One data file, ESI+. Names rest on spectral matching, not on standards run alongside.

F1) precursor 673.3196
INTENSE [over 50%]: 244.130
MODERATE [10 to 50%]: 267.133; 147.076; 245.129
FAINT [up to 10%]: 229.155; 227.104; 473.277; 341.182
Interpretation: Unknown. Observed at 5.6 min.

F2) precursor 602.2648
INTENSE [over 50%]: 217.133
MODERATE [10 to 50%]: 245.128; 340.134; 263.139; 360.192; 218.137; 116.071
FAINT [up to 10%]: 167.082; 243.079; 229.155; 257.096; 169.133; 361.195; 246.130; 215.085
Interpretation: Likely formula C29H39N5O7S ([M+H]+, ion C29H40N5O7S+). Confidence 0.96. Observed at 5.7 min.
Peak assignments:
116.071 C5H10NO2+
167.082 C8H11N2O2+
169.133 C9H17N2O+
217.133 C13H17N2O+
229.155 C11H21N2O3+
245.128 C14H17N2O2+
263.139 C14H19N2O3+
Ranked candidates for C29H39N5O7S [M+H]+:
CSCCC(NC(=O)C1CCC(=O)N1)C(=O)N1CCCC1C(=O)NC(Cc1ccccc1)C(=O)N1CCCC1C(=O)O (in silico): 22%
not listed: 78%

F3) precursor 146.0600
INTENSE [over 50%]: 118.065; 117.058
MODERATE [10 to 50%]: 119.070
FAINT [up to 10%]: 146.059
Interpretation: Composition C9H8NO+; not identified further. Confidence 1.00. Observed at 5.7 min.
Peak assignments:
117.058 C8H7N+•
118.065 C8H8N+
146.059 precursor

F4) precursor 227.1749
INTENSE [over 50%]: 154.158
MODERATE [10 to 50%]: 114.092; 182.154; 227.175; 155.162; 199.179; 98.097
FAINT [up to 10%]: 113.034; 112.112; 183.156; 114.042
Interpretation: Likely formula C12H22N2O2 ([M+H]+, ion C12H23N2O2+). Class: Carboxylic acids and derivatives. Confidence 0.98. Observed at 5.8 min.
Peak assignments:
98.097 C6H12N+
112.112 C7H14N+
113.034 C4H5N2O2+
114.092 C6H12NO+
154.158 C10H20N+
182.154 C11H20NO+
227.175 precursor
Ranked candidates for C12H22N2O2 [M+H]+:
Cyclo(L-leucyl-leucyl), CC(C)CC1NC(=O)C(CC(C)C)NC1=O: 49%
Cyclo-(Leu-Ile), CCC(C)C1N=C(O)C(CC(C)C)N=C1O: 6%
cyclo(L-isoleucyl-isoleucyl), CCC(C)C1NC(=O)C(C(C)CC)NC1=O: 5%
not listed: 40%

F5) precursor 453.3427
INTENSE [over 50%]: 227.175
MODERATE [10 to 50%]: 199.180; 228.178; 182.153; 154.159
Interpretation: Composition C24H45N4O4+; not identified further. Confidence 1.00. Observed at 5.8 min.
Peak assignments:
154.159 C10H20N+
182.153 C11H20NO+
199.180 C11H23N2O+
227.175 C12H23N2O2+

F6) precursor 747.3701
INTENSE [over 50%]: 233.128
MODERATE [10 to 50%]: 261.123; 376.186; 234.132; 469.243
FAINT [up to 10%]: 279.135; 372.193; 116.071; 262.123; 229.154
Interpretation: Likely formula C39H50N6O9 ([M+H]+, ion C39H51N6O9+). Class: Polypeptides. Confidence 0.96. Observed at 5.9 min.
Peak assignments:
116.071 C5H10NO2+
229.154 C11H21N2O3+
233.128 C13H17N2O2+
261.123 C14H17N2O3+
262.123 C18H16NO+
372.193 C20H26N3O4+
376.186 C19H26N3O5+

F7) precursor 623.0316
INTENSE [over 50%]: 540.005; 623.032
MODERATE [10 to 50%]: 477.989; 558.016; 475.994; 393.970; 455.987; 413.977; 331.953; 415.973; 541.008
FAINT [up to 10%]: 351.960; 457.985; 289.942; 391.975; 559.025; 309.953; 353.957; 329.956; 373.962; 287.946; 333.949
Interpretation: Not annotated. Observed at 6.1 min.

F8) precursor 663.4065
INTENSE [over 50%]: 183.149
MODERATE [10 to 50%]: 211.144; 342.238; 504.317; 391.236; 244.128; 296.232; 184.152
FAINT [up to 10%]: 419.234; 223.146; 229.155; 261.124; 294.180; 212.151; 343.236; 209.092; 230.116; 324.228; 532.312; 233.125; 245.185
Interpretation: Likely formula C33H54N6O8 ([M+H]+, ion C33H55N6O8+). Class: Polypeptides. Confidence 0.96. Observed at 6.1 min.
Peak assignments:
183.149 C10H19N2O+
209.092 C10H13N2O3+
211.144 C11H19N2O2+
212.151 C9H18N5O+
229.155 C11H21N2O3+
233.125 C8H17N4O4+
244.128 C10H18N3O4+
261.124 C14H17N2O3+
296.232 C14H28N6O+•
324.228 C17H30N3O3+
342.238 C17H32N3O4+
391.236 C22H33NO5+•
504.317 C26H42N5O5+
532.312 C27H42N5O6+

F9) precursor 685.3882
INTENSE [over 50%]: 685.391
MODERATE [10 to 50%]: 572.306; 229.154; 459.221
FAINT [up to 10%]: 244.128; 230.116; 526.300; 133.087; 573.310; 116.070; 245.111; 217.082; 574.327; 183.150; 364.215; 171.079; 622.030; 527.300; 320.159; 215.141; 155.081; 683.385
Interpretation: Likely formula C33H54N6O8 ([M+Na]+, ion C33H54N6NaO8+). Class: Polypeptides. This ion alone may not settle the call. Confidence 0.91. Observed at 6.1 min.
Peak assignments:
116.070 C5H10NO2+
155.081 C7H11N2O2+
183.150 C10H19N2O+
215.141 C13H20NaO+
229.154 C11H21N2O3+
230.116 C12H17NNaO2+
245.111 C8H18N2NaO5+
320.159 C14H23N3NaO4+
526.300 C26H41N5NaO5+

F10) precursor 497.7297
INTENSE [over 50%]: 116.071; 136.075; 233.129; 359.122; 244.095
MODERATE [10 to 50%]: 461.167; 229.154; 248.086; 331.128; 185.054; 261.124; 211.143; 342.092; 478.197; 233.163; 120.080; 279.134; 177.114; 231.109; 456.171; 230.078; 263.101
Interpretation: Not annotated. Observed at 6.2 min.

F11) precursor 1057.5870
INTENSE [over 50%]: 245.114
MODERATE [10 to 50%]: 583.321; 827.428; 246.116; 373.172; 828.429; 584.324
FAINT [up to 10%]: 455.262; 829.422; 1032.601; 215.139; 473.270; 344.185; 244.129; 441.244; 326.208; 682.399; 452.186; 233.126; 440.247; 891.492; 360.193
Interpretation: Unassigned. Observed at 6.3 min.

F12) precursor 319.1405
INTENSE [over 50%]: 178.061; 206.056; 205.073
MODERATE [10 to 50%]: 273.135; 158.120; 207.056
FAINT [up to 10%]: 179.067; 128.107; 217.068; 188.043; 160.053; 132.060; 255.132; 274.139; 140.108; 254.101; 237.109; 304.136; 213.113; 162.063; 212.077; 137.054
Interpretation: Likely formula C15H18N4O4 ([M+H]+, ion C15H19N4O4+). Class: Carboxylic acids and derivatives. Confidence 0.95. Observed at 6.3 min.
Peak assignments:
128.107 C7H14NO+
178.061 C8H8N3O2+
205.073 C11H11NO3+•
206.056 C9H8N3O3+
207.056 C13H7N2O+
273.135 C14H17N4O2+

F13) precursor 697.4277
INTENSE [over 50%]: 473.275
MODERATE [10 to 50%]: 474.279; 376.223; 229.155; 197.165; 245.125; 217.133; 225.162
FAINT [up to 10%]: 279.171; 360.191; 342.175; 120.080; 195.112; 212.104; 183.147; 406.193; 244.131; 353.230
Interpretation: Likely formula C37H56N6O7 ([M+H]+, ion C37H57N6O7+). Class: Polypeptides. Confidence 0.93. Observed at 6.4 min.
Peak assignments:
197.165 C11H21N2O+
217.133 C11H15N5+•
229.155 C11H21N2O3+
245.125 C9H17N4O4+
279.171 C15H23N2O3+
353.230 C16H29N6O3+
376.223 C20H30N3O4+
473.275 C25H37N4O5+

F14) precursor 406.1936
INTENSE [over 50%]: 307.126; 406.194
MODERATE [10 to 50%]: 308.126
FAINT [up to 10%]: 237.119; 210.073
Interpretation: Likely formula C18H29N3O6 ([M+Na]+, ion C18H29N3NaO6+). Confidence 0.99. Observed at 6.4 min.
Peak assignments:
307.126 C13H20N2NaO5+
406.194 precursor

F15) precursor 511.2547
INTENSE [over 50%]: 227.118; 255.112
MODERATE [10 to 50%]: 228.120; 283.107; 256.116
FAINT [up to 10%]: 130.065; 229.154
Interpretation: Likely formula C27H34N4O6 ([M+H]+, ion C27H35N4O6+). Confidence 0.95. Observed at 6.5 min.
Peak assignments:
130.065 C9H8N+
227.118 C14H15N2O+
229.154 C11H21N2O3+
255.112 C15H15N2O2+
283.107 C16H15N2O3+

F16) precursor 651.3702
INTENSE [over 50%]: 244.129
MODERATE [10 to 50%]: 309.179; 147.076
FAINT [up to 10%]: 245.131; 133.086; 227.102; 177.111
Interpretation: Composition C31H51N6O9+; not identified further. Confidence 0.95. Observed at 6.9 min.
Peak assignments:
147.076 C5H11N2O3+
227.102 C10H15N2O4+
244.129 C10H18N3O4+

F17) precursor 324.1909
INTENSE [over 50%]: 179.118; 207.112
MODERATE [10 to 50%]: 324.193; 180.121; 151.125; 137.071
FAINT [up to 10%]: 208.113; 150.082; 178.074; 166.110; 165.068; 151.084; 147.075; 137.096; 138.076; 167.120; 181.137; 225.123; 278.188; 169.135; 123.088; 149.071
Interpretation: Likely formula C16H25N3O4 ([M+H]+, ion C16H26N3O4+). Class: Carboxylic acids and derivatives. Confidence 0.95. Observed at 6.9 min.
Peak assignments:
137.071 C7H9N2O+
137.096 C9H13O+
149.071 C8H9N2O+
179.118 C10H15N2O+
207.112 C11H15N2O2+
225.123 C11H17N2O3+
324.193 precursor

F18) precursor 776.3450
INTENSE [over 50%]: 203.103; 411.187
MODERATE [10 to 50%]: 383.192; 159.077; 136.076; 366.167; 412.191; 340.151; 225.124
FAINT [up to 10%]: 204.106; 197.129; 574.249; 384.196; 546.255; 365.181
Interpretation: Likely formula C35H49N7O13 ([M+H]+, ion C35H50N7O13+). Class: Polypeptides. Confidence 0.95. Observed at 7.2 min.
Peak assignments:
136.076 C8H10NO+
159.077 C6H11N2O3+
197.129 C10H17N2O2+
203.103 C8H15N2O4+
225.124 C11H17N2O3+
Ranked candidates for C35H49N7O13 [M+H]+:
CC(C)CC(NC(=O)C1CCC(=O)N1)C(=O)NC(CC(=O)O)C(=O)NC(C)C(=O)NC(Cc1ccc(O)cc1)C(=O)N1CCCC1C(=O)NC(CO)C(=O)O (in silico): 10%
not listed: 90%

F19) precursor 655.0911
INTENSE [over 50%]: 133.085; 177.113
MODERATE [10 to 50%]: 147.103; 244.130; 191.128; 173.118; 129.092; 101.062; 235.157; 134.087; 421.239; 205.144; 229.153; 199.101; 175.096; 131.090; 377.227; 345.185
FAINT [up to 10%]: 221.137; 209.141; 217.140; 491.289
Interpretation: No confident match or formula. Observed at 7.2 min.

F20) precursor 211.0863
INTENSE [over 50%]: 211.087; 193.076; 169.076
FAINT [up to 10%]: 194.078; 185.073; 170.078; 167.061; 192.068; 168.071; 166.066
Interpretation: Putatively 1-acetyl beta carboline (C13H10N2O, [M+H]+): CC(=O)c1nccc2c1[nH]c1ccccc12. Class: Alkaloids and derivatives / Harmala alkaloids. Observed at 7.3 min.
Peak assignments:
166.066 C12H8N+
167.061 C11H7N2+
169.076 C11H9N2+
193.076 C13H9N2+
211.087 precursor

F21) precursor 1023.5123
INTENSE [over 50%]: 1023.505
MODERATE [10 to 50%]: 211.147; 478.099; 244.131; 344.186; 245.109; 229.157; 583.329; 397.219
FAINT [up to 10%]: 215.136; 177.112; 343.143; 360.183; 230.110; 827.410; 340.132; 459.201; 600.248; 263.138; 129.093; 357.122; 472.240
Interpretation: Unassigned. Observed at 7.3 min.

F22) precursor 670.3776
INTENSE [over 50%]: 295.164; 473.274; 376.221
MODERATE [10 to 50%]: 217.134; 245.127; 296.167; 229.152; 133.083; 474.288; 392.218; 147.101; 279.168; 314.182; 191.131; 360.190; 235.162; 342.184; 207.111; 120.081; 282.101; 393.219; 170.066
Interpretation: Likely formula C35H51N5O8 ([M+H]+, ion C35H52N5O8+). Class: Polypeptides. Confidence 0.91. Observed at 7.7 min.
Peak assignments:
120.081 C8H10N+
147.101 C7H15O3+
170.066 C4H12NO6+
191.131 C12H17NO+•
217.134 C13H17N2O+
245.127 C12H15N5O+•
282.101 C16H14N2O3+•
392.218 C20H30N3O5+
393.219 C24H29N2O3+
473.274 C22H39N3O8+•

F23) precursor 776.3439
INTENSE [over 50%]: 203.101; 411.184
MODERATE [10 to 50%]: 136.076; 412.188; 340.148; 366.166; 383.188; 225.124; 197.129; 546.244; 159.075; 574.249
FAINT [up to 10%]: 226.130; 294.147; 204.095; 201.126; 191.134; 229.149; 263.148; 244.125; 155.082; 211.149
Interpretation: Likely formula C35H49N7O13 ([M+H]+, ion C35H50N7O13+). Class: Polypeptides. Confidence 0.90. Observed at 7.8 min.
Peak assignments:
136.076 C8H10NO+
155.082 C7H11N2O2+
197.129 C10H17N2O2+
211.149 C16H19+
225.124 C11H17N2O3+
226.130 C9H16N5O2+
244.125 C5H18N5O6+
294.147 C15H16N7+
366.166 C17H24N3O6+
546.244 C27H36N3O9+

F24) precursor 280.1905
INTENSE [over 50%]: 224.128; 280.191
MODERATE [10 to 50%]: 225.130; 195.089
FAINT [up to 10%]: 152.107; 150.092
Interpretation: Likely formula C16H25NO3 ([M+H]+, ion C16H26NO3+). Confidence 0.96. Observed at 8.6 min.
Peak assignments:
150.092 C9H12NO+
152.107 C9H14NO+
195.089 C10H13NO3+•
224.128 C12H18NO3+
280.191 precursor

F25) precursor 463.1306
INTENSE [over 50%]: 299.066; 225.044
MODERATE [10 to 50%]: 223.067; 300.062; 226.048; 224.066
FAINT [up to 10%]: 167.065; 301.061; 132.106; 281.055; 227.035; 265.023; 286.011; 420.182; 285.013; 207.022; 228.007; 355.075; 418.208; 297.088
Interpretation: Composition C23H22F3N2O3S+; not identified further. Confidence 0.92. Observed at 9.1 min.
Peak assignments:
167.065 C5H12FN2OS+
207.022 C9H7N2O2S+
223.067 C14H8FN2+
355.075 C21H14F3S+

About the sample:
Source: Staphylococcus aureus
Instrument: maXis
Material: culture XAD16 extract
Method: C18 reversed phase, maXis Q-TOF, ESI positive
Strain: JE2
Treatment: monoculture
Medium: BHI with XAD16
Setting: anaerobic
Extract: methanol-water (4:1)
Dataset: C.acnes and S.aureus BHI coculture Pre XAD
